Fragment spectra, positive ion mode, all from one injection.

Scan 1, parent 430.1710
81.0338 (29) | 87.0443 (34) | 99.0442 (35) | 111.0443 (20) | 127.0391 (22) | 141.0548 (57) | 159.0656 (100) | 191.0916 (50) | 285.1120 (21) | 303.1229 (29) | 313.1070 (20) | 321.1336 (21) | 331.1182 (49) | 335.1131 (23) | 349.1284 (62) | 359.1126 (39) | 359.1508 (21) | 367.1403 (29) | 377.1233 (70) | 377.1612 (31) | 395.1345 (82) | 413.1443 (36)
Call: Likely formula C19H24O10 ([M+NH4]+, ion C19H28NO10+). Confidence 0.95. Eluted at 3.8 min.
Fragment ions: 81.0338 C5H5O+ | 87.0443 C4H7O2+ | 99.0442 C5H7O2+ | 111.0443 C6H7O2+ | 127.0391 C6H7O3+ | 141.0548 C7H9O3+ | 159.0656 C7H11O4+ | 191.0916 C8H15O5+ | 285.1120 C17H17O4+ | 303.1229 C17H19O5+ | 313.1070 C18H17O5+ | 321.1336 C17H21O6+ | 331.1182 C18H19O6+ loss of CH9NO4 | 335.1131 C17H19O7+ loss of C2H9NO3 | 349.1284 C18H21O7+ loss of CH7NO3 | 359.1126 C19H19O7+ loss of H9NO3 | 377.1233 C19H21O8+ loss of 2 H2O + NH3 | 395.1345 C19H23O9+ loss of H2O + NH3 | 413.1443 C19H25O10+ loss of NH3

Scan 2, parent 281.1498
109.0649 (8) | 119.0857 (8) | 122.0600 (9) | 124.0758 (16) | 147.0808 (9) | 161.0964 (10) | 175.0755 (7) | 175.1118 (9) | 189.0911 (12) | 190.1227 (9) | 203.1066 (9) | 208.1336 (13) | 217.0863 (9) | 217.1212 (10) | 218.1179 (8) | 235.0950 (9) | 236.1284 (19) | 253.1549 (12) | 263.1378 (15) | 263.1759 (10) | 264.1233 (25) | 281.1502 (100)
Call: Ion formula C14H21N2O4+; adduct and structure open. Confidence 0.91. Eluted at 3.9 min.
Fragment ions: 109.0649 C7H9O+ | 119.0857 C9H11+ | 122.0600 C7H8NO+ | 124.0758 C7H10NO+ | 147.0808 C10H11O+ | 161.0964 C11H13O+ | 175.0755 C11H11O2+ | 175.1118 C12H15O+ | 189.0911 C12H13O2+ loss of C2H8N2O2 | 190.1227 C12H16NO+ loss of C2H5NO3 | 203.1066 C13H15O2+ loss of CH6N2O2 | 208.1336 C12H18NO2+ loss of C2H3NO2 | 217.0863 C13H13O3+ loss of CH8N2O | 218.1179 C13H16NO2+ loss of CH5NO2 | 236.1284 C13H18NO3+ loss of CH3NO | 253.1549 C13H21N2O3+ loss of CO | 264.1233 C14H18NO4+ loss of NH3 | 281.1502 precursor

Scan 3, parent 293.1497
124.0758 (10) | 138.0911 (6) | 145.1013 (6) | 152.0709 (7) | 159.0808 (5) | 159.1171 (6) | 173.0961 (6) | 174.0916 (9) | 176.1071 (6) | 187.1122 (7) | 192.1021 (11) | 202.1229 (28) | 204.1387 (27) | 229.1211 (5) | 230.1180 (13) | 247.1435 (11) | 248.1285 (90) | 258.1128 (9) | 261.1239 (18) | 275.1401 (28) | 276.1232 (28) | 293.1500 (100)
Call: Ion formula C15H21N2O4+; adduct and structure open. Confidence 0.98. Eluted at 3.8 min.
Fragment ions: 124.0758 C7H10NO+ | 138.0911 C8H12NO+ | 152.0709 C8H10NO2+ | 159.0808 C11H11O+ | 159.1171 C12H15+ | 173.0961 C12H13O+ | 174.0916 C11H12NO+ | 176.1071 C11H14NO+ | 187.1122 C13H15O+ | 192.1021 C11H14NO2+ | 202.1229 C13H16NO+ loss of C2H5NO3 | 204.1387 C13H18NO+ loss of C2H3NO3 | 230.1180 C14H16NO2+ loss of CH5NO2 | 247.1435 C14H19N2O2+ loss of CH2O2 | 248.1285 C14H18NO3+ loss of CH3NO | 258.1128 C15H16NO3+ loss of H2O + NH3 | 261.1239 C14H17N2O3+ loss of CH4O | 275.1401 C15H19N2O3+ loss of H2O | 276.1232 C15H18NO4+ loss of NH3 | 293.1500 precursor
Possible structures for C15H20N2O4 [M+H]+ (probability): Bripiodionen, CC(C)C1OC(=C2C(=O)C(CC(N)=O)N=C2O)C=CC1C (16%) | Epiderstatin, CC1CC(C)C(O)=NC1=CC(=O)CC1CC(=O)N=C(O)C1 (13%) | CC1CC(C)C(O)=C(C(=N)CC2CC(=O)NC(=O)C2)C1=O (4%) | none of these (67%)

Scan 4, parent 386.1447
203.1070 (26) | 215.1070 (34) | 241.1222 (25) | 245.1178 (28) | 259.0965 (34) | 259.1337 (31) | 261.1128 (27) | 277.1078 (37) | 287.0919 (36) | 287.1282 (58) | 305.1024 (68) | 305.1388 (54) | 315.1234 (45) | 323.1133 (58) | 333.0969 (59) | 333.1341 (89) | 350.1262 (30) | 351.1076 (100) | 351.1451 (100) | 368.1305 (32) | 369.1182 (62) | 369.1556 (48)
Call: Likely formula C17H20O9 ([M+NH4]+, ion C17H24NO9+). Confidence 0.95. Eluted at 3.8 min.
Fragment ions: 203.1070 C13H15O2+ | 215.1070 C14H15O2+ | 241.1222 C16H17O2+ | 245.1178 C15H17O3+ | 259.0965 C15H15O4+ | 259.1337 C16H19O3+ | 261.1128 C15H17O4+ | 277.1078 C15H17O5+ | 287.0919 C16H15O5+ loss of CH9NO4 | 305.1024 C16H17O6+ loss of CH7NO3 | 323.1133 C16H19O7+ loss of CH5NO2 | 333.0969 C17H17O7+ loss of 2 H2O + NH3 | 351.1076 C17H19O8+ loss of H2O + NH3 | 369.1182 C17H21O9+ loss of NH3

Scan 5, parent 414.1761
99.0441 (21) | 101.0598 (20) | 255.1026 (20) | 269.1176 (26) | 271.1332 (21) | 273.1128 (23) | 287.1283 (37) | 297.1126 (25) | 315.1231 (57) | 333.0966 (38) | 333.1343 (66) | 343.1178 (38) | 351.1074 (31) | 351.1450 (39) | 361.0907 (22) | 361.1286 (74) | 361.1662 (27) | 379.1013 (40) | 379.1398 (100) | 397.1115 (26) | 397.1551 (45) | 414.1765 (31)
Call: Likely formula C19H24O9 ([M+NH4]+, ion C19H28NO9+). Confidence 0.96. Eluted at 3.8 min.
Fragment ions: 99.0441 C5H7O2+ | 101.0598 C5H9O2+ | 255.1026 C16H15O3+ | 269.1176 C17H17O3+ | 271.1332 C17H19O3+ | 273.1128 C16H17O4+ | 287.1283 C17H19O4+ | 297.1126 C18H17O4+ | 315.1231 C18H19O5+ loss of CH9NO4 | 333.0966 C17H17O7+ loss of C2H11NO2 | 333.1343 C18H21O6+ loss of CH7NO3 | 343.1178 C19H19O6+ loss of H9NO3 | 351.1074 C17H19O8+ loss of C2H9NO | 351.1450 C18H23O7+ loss of CH5NO2 | 361.1286 C19H21O7+ loss of 2 H2O + NH3 | 379.1398 C19H23O8+ loss of H2O + NH3 | 414.1765 precursor

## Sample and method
Source given for the study: environmental samples
Mass spectrometer: Q Exactive
Preparation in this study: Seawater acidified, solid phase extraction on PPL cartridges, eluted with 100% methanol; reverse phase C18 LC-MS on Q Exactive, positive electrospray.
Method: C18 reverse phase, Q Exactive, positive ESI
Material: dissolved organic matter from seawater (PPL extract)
Extract: solid phase extraction (PPL), methanol
Dataset: Lab ETNP 2017 and 2018
